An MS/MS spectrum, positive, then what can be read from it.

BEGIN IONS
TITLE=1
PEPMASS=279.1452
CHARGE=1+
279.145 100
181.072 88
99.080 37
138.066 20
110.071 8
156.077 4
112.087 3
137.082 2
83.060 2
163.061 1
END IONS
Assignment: Likely formula C13H18N4O3 ([M+H]+, ion C13H19N4O3+). Class: Imidazopyrimidines.
Ranked candidates for C13H18N4O3 [M+H]+: Pentoxifylline, CC(=O)CCCCn1c(=O)c2c(ncn2C)n(C)c1=O (26%); something else (74%)
Fragment ions: 99.080 = C6H11O+; 110.071 = C5H8N3+; 138.066 = C6H8N3O+; 156.077 = C6H10N3O2+; 181.072 = C7H9N4O2+ (loss of C6H10O); 279.145 = precursor
